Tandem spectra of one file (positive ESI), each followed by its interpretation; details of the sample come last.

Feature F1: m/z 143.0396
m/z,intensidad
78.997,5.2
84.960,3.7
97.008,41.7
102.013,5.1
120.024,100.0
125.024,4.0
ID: No confident match or formula. Eluted at 16.1 min.

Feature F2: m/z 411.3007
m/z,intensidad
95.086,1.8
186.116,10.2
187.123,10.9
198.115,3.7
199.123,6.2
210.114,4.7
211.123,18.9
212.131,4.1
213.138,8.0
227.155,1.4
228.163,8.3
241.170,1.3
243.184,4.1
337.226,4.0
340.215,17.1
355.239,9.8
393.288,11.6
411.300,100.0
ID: Ion formula C26H39N2O2+; adduct and structure open. Eluted at 14.5 min.
Peaks: 95.086: C7H11+ | 186.116: C12H14N2+• | 187.123: C12H15N2+ | 198.115: C13H14N2+• | 199.123: C13H15N2+ | 210.114: C14H14N2+• | 211.123: C14H15N2+ | 212.131: C14H16N2+• | 213.138: C14H17N2+ (loss of C12H22O2) | 227.155: C15H19N2+ (loss of C11H20O2) | 228.163: C15H20N2+• | 241.170: C16H21N2+ (loss of C10H18O2) | 340.215: C21H28N2O2+• | 355.239: C22H31N2O2+ (loss of C4H8) | 411.300: C26H39N2O2+ (precursor)

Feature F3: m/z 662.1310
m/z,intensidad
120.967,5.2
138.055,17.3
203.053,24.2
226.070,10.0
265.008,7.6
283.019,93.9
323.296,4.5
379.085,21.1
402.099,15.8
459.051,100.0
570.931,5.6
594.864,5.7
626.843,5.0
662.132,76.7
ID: C20H34NNaO20P+; most likely C20H34NO20P as [M+Na]+. No structure assigned. Class: Organooxygen compounds. Eluted at 17.7 min.
Peaks: 138.055: C7H8NO2+ | 203.053: C6H12NaO6+ | 226.070: C8H13NNaO5+ | 265.008: C6H11NaO8P+ | 283.019: C6H13NaO9P+ | 379.085: C12H20NaO12+ | 459.051: C12H21NaO15P+ | 662.132: C20H34NNaO20P+ (precursor)

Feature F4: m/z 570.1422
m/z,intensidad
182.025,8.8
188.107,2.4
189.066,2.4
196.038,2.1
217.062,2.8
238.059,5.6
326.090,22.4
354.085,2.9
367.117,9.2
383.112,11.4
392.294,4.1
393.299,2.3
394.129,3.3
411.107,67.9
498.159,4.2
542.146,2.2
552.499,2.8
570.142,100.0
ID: C27H25N5NaO6S+; most likely C27H25N5O6S as [M+Na]+. No structure assigned. Class: Peptidomimetics. This ion alone may not settle the call. Eluted at 13.9 min.
Peaks: 383.112: C20H16N4NaO3+ (loss of C7H9NO3S) | 570.142: C27H25N5NaO6S+ (precursor)

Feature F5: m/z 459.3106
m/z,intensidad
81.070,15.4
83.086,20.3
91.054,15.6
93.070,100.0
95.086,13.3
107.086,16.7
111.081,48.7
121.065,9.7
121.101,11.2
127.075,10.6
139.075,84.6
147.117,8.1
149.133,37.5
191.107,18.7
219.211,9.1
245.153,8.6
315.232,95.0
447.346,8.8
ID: Best ion formula, uncertain: C28H43O5+. Eluted at 13.8 min.
Peaks: 81.070: C6H9+ | 83.086: C6H11+ | 91.054: C7H7+ | 93.070: C7H9+ | 95.086: C7H11+ | 107.086: C8H11+ | 111.081: C7H11O+ | 121.065: C8H9O+ | 121.101: C9H13+ | 127.075: C7H11O2+ | 139.075: C8H11O2+ | 147.117: C11H15+ | 149.133: C11H17+ | 191.107: C12H15O2+ | 219.211: C16H27+ | 245.153: C16H21O2+ | 315.232: C21H31O2+ (loss of C7H12O3)

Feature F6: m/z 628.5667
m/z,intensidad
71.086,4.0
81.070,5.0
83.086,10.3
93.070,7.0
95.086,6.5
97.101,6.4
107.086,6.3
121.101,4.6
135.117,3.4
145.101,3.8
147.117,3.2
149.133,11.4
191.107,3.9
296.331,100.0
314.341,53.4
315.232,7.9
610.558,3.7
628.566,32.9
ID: Best ion formula, uncertain: C41H74NO3+. Eluted at 13.5 min.
Peaks: 71.086: C5H11+ | 81.070: C6H9+ | 83.086: C6H11+ | 93.070: C7H9+ | 95.086: C7H11+ | 97.101: C7H13+ | 107.086: C8H11+ | 121.101: C9H13+ | 149.133: C11H17+ | 296.331: C20H42N+ | 314.341: C20H44NO+ | 315.232: C21H31O2+ | 628.566: C41H74NO3+ (precursor)

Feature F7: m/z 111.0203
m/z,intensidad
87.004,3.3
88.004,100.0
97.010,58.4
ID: Unknown. Eluted at 15.5 min.

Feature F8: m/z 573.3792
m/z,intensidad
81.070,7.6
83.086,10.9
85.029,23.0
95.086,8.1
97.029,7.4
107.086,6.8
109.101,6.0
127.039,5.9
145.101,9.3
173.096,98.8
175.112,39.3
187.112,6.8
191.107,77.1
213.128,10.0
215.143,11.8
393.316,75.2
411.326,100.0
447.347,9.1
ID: Ion formula C34H53O7+; adduct and structure open. Eluted at 13.5 min.
Peaks: 81.070: C6H9+ | 83.086: C6H11+ | 85.029: C4H5O2+ | 95.086: C7H11+ | 97.029: C5H5O2+ | 107.086: C8H11+ | 109.101: C8H13+ | 127.039: C6H7O3+ | 145.101: C11H13+ | 173.096: C12H13O+ | 175.112: C12H15O+ | 187.112: C13H15O+ | 191.107: C12H15O2+ | 213.128: C15H17O+ | 215.143: C15H19O+ | 393.316: C28H41O+ (loss of C6H12O6) | 411.326: C28H43O2+ (loss of C6H10O5) | 447.347: C28H47O4+ (loss of C6H6O3)

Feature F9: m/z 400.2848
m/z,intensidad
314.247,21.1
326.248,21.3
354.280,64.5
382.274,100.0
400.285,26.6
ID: Ion formula C25H38NO3+; adduct and structure open. Eluted at 14.2 min.
Peaks: 314.247: C21H32NO+ (loss of C4H6O2) | 326.248: C22H32NO+ (loss of C3H6O2) | 354.280: C24H36NO+ (loss of CH2O2) | 382.274: C25H36NO2+ (loss of H2O) | 400.285: C25H38NO3+ (precursor)

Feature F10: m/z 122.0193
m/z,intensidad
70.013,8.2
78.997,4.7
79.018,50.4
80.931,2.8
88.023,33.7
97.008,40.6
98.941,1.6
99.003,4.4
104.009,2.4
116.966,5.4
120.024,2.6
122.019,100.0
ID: Unassigned. Eluted at 15.8 min.

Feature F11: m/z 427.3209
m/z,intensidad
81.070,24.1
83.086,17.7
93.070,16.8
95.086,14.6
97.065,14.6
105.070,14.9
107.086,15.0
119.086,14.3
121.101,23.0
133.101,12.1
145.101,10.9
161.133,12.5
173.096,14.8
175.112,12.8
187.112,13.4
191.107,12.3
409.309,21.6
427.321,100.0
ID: Ion formula C28H43O3+; adduct and structure open. Class: Steroids and steroid derivatives. Eluted at 13.5 min.
Peaks: 81.070: C6H9+ | 83.086: C6H11+ | 93.070: C7H9+ | 95.086: C7H11+ | 97.065: C6H9O+ | 105.070: C8H9+ | 107.086: C8H11+ | 119.086: C9H11+ | 121.101: C9H13+ | 133.101: C10H13+ | 145.101: C11H13+ | 161.133: C12H17+ | 173.096: C12H13O+ | 175.112: C12H15O+ | 187.112: C13H15O+ | 191.107: C12H15O2+ | 409.309: C28H41O2+ (loss of H2O) | 427.321: C28H43O3+ (precursor)

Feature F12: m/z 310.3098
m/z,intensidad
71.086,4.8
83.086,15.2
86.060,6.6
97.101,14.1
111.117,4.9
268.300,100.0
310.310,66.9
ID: Ion formula C20H40NO+; adduct and structure open. Eluted at 14.5 min.
Peaks: 71.086: C5H11+ | 83.086: C6H11+ | 86.060: C4H8NO+ | 97.101: C7H13+ | 111.117: C8H15+ (loss of C12H25NO) | 268.300: C18H38N+ (loss of C2H2O) | 310.310: C20H40NO+ (precursor)
Ranked candidates for C20H41NO2 [M+H-H2O]+: 6% CCCCCCCCCCCCCCCCCC(O)CC(N)=O (in silico) | 94% something else

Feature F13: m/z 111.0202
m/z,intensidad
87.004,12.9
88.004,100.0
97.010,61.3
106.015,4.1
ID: No annotation. Eluted at 13.9 min.

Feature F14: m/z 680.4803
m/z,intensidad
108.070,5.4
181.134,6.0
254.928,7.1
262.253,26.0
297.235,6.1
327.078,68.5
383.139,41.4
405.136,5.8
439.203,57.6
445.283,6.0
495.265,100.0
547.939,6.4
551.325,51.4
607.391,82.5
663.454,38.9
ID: Ion formula C42H67NO4P+; adduct and structure open. Class: Organic phosphoric acids and derivatives. Eluted at 14.5 min.
Peaks: 262.253: C18H32N+ | 327.078: C18H16O4P+ | 439.203: C26H32O4P+ | 495.265: C30H40O4P+ (loss of C12H27N) | 607.391: C38H56O4P+ (loss of C4H11N) | 663.454: C42H64O4P+ (loss of NH3)

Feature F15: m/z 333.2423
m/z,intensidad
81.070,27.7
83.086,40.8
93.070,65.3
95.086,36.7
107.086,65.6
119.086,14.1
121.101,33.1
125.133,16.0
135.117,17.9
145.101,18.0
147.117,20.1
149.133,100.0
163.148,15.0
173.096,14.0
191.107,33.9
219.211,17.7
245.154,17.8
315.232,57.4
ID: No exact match. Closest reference: FA 18:3;O ([M+H-H2O]+ 277.2162), shifted by +56.0262 (+C3H4O). Ion formula C21H33O3+. The scaffold is a hypothesis. Eluted at 13.5 min.
Peaks: 81.070: C6H9+ | 83.086: C6H11+ | 93.070: C7H9+ | 95.086: C7H11+ | 107.086: C8H11+ | 119.086: C9H11+ | 121.101: C9H13+ | 135.117: C10H15+ (loss of C11H18O3) | 145.101: C11H13+ (loss of C10H20O3) | 147.117: C11H15+ (loss of C10H18O3) | 149.133: C11H17+ (loss of C10H16O3) | 163.148: C12H19+ (loss of C9H14O3) | 315.232: C21H31O2+ (loss of H2O)

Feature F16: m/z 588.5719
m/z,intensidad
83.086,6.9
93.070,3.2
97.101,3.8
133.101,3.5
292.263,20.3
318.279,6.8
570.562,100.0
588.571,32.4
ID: Ion formula C39H74NO2+; adduct and structure open. Eluted at 13.5 min.
Peaks: 83.086: C6H11+ | 292.263: C19H34NO+ | 318.279: C21H36NO+ | 570.562: C39H72NO+ (loss of H2O) | 588.571: C39H74NO2+ (precursor)

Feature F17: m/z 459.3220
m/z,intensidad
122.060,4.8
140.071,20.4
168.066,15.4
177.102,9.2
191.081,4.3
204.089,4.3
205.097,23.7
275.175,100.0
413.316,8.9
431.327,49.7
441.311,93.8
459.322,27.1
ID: Ion formula C27H43N2O4+; adduct and structure open. Eluted at 14.3 min.
Peaks: 122.060: C7H8NO+ | 140.071: C7H10NO2+ | 168.066: C8H10NO3+ | 177.102: C10H13N2O+ | 191.081: C10H11N2O2+ | 205.097: C11H13N2O2+ | 275.175: C16H23N2O2+ (loss of C11H20O2) | 413.316: C26H41N2O2+ (loss of CH2O2) | 431.327: C26H43N2O3+ (loss of CO) | 441.311: C27H41N2O3+ (loss of H2O) | 459.322: C27H43N2O4+ (precursor)

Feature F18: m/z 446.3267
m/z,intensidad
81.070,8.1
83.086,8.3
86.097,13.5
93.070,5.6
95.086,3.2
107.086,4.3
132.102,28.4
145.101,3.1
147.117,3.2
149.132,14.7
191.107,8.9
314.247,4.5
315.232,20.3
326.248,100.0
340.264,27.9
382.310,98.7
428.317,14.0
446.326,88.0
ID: Ion formula C27H44NO4+; adduct and structure open. Eluted at 14.4 min.
Peaks: 81.070: C6H9+ | 83.086: C6H11+ | 86.097: C5H12N+ | 93.070: C7H9+ | 107.086: C8H11+ | 132.102: C6H14NO2+ | 149.132: C11H17+ | 191.107: C12H15O2+ | 314.247: C21H32NO+ (loss of C6H12O3) | 315.232: C21H31O2+ (loss of C6H13NO2) | 326.248: C22H32NO+ (loss of C5H12O3) | 340.264: C23H34NO+ (loss of C4H10O3) | 382.310: C26H40NO+ (loss of CH2O2 + H2O) | 428.317: C27H42NO3+ (loss of H2O) | 446.326: C27H44NO4+ (precursor)

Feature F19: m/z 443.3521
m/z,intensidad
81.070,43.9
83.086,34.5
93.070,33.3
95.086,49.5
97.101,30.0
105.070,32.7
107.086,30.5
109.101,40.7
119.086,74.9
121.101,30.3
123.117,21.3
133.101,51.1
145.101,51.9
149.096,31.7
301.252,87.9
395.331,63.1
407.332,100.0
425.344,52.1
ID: Ion formula C29H47O3+; adduct and structure open. Eluted at 14.0 min.
Peaks: 81.070: C6H9+ | 83.086: C6H11+ | 93.070: C7H9+ | 95.086: C7H11+ | 97.101: C7H13+ | 105.070: C8H9+ | 107.086: C8H11+ | 109.101: C8H13+ | 119.086: C9H11+ | 121.101: C9H13+ | 123.117: C9H15+ | 133.101: C10H13+ | 145.101: C11H13+ | 149.096: C10H13O+ | 301.252: C21H33O+ (loss of C8H14O2) | 395.331: C28H43O+ (loss of CH4O2) | 407.332: C29H43O+ (loss of 2 H2O)

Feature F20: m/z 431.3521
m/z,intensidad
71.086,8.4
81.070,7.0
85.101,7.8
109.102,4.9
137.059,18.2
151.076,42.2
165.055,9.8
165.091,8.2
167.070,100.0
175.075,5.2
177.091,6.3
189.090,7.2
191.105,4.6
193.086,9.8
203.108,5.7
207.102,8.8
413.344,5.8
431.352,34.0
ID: Ion formula C28H47O3+; adduct and structure open. Eluted at 14.9 min.
Peaks: 71.086: C5H11+ | 81.070: C6H9+ | 85.101: C6H13+ | 109.102: C8H13+ | 137.059: C8H9O2+ | 151.076: C9H11O2+ | 165.055: C9H9O3+ | 165.091: C10H13O2+ | 167.070: C9H11O3+ | 175.075: C11H11O2+ | 177.091: C11H13O2+ | 189.090: C12H13O2+ | 193.086: C11H13O3+ | 203.108: C13H15O2+ | 207.102: C12H15O3+ | 431.352: C28H47O3+ (precursor)

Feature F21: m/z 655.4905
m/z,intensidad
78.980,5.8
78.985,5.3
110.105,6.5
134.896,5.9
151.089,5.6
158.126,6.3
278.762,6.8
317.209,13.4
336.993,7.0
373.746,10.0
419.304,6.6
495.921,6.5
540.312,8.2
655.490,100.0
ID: No confident match or formula. Eluted at 15.0 min.

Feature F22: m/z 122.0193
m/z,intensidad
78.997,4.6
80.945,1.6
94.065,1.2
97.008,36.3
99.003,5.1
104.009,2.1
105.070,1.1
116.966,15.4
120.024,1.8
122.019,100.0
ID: Unassigned. Eluted at 16.5 min.

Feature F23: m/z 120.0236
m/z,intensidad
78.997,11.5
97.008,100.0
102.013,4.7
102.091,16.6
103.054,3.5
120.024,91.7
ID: No annotation. Eluted at 15.9 min.

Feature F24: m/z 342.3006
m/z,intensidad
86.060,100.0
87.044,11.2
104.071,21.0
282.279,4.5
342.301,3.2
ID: [M+H]+ of GABA-C16:0 (C20H39NO3); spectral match. CCCCCCCCCCCCCCCC(=O)NCCCC(=O)O Alternative with the same formula: N-Stearoylglycine. Eluted at 13.9 min.
Peaks: 86.060: C4H8NO+ | 87.044: C4H7O2+ | 104.071: C4H10NO2+ | 342.301: C20H40NO3+ (precursor)

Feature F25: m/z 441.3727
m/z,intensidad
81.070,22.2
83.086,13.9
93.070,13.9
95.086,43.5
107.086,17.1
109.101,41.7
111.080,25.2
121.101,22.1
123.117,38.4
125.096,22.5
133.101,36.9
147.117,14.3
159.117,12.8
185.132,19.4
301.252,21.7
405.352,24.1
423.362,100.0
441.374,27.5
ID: Ion formula C30H49O2+; adduct and structure open. Class: Steroids and steroid derivatives. Eluted at 14.1 min.
Peaks: 81.070: C6H9+ | 83.086: C6H11+ | 93.070: C7H9+ | 95.086: C7H11+ | 107.086: C8H11+ | 109.101: C8H13+ | 111.080: C7H11O+ | 121.101: C9H13+ | 123.117: C9H15+ | 125.096: C8H13O+ | 133.101: C10H13+ | 147.117: C11H15+ | 159.117: C12H15+ | 185.132: C14H17+ | 301.252: C21H33O+ (loss of C9H16O) | 405.352: C30H45+ (loss of 2 H2O) | 423.362: C30H47O+ (loss of H2O) | 441.374: C30H49O2+ (precursor)

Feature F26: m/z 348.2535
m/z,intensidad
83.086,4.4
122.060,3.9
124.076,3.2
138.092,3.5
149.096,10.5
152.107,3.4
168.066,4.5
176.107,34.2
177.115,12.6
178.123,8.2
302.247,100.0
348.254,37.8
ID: Ion formula C21H34NO3+; adduct and structure open. Eluted at 14.0 min.
Peaks: 83.086: C6H11+ | 149.096: C10H13O+ (loss of C11H21NO2) | 168.066: C8H10NO3+ (loss of C13H24) | 176.107: C11H14NO+ (loss of C10H20O2) | 178.123: C11H16NO+ (loss of C10H18O2) | 302.247: C20H32NO+ (loss of CH2O2) | 348.254: C21H34NO3+ (precursor)

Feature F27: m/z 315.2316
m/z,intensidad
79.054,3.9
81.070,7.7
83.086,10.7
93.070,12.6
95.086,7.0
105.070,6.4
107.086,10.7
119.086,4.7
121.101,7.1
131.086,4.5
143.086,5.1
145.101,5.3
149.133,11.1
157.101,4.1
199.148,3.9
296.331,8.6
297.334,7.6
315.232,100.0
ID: Ion formula C21H31O2+; adduct and structure open. Eluted at 13.8 min.
Peaks: 79.054: C6H7+ | 81.070: C6H9+ | 83.086: C6H11+ | 93.070: C7H9+ | 95.086: C7H11+ | 105.070: C8H9+ | 107.086: C8H11+ | 119.086: C9H11+ (loss of C12H20O2) | 121.101: C9H13+ (loss of C12H18O2) | 131.086: C10H11+ (loss of C11H20O2) | 143.086: C11H11+ (loss of C10H20O2) | 145.101: C11H13+ (loss of C10H18O2) | 149.133: C11H17+ (loss of C10H14O2) | 157.101: C12H13+ (loss of C9H18O2) | 199.148: C15H19+ (loss of C6H12O2) | 315.232: C21H31O2+ (precursor)

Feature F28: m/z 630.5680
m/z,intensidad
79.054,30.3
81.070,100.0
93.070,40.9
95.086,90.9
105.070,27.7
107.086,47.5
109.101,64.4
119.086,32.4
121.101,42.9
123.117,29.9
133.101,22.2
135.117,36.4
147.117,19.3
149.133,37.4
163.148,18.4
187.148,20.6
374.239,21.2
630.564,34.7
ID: Precursor ion composition C37H76NO6+; no structure assigned. Eluted at 14.3 min.
Peaks: 79.054: C6H7+ | 81.070: C6H9+ | 93.070: C7H9+ | 95.086: C7H11+ | 105.070: C8H9+ | 107.086: C8H11+ | 109.101: C8H13+ | 119.086: C9H11+ | 121.101: C9H13+ | 123.117: C9H15+ | 133.101: C10H13+ | 135.117: C10H15+ | 147.117: C11H15+ | 149.133: C11H17+ | 163.148: C12H19+ | 187.148: C14H19+ | 630.564: C37H76NO6+ (precursor)

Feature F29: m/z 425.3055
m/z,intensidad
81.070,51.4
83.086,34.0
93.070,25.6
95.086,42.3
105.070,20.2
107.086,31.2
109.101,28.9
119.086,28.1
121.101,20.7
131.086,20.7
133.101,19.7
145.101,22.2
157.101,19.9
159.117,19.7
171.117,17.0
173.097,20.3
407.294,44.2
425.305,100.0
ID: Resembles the [M+H-H2O]+ spectrum of 9-acetyl-17-hydroxy-10,14-dimethyl-20-oxahexacyclo[11.9.0.0<2,10>.0<4,9>.0<14, 19>.0<19,21>]docosane (CC(=O)C12CCCCC1CC1C3CC4OC45CC(O)CCC5(C)C3CCC12C, m/z 369.2788); the precursor differs by +C3H4O. Ion formula C28H41O3+. The link is tentative. Eluted at 13.5 min.
Peaks: 81.070: C6H9+ | 93.070: C7H9+ | 95.086: C7H11+ | 105.070: C8H9+ | 107.086: C8H11+ | 109.101: C8H13+ | 119.086: C9H11+ | 121.101: C9H13+ | 131.086: C10H11+ | 133.101: C10H13+ | 145.101: C11H13+ | 157.101: C12H13+ | 159.117: C12H15+ | 171.117: C13H15+ | 173.097: C12H13O+ | 407.294: C28H39O2+ (loss of H2O) | 425.305: C28H41O3+ (precursor)

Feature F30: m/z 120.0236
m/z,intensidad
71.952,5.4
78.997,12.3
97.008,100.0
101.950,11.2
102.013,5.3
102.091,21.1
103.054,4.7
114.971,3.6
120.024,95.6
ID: Unassigned. Eluted at 17.1 min.

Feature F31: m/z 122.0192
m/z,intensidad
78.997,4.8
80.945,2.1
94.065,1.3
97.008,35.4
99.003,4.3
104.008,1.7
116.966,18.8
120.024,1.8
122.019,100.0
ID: No confident match or formula. Eluted at 17.0 min.

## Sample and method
Organism or sample type: Penicillium
Acquired on: Q Exactive
Extract: methanol-water (1:1)
Time: 1 week
Material: fungal Mycelia
Method: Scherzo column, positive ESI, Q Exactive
Project: Tomato Endophyte Positive Mode
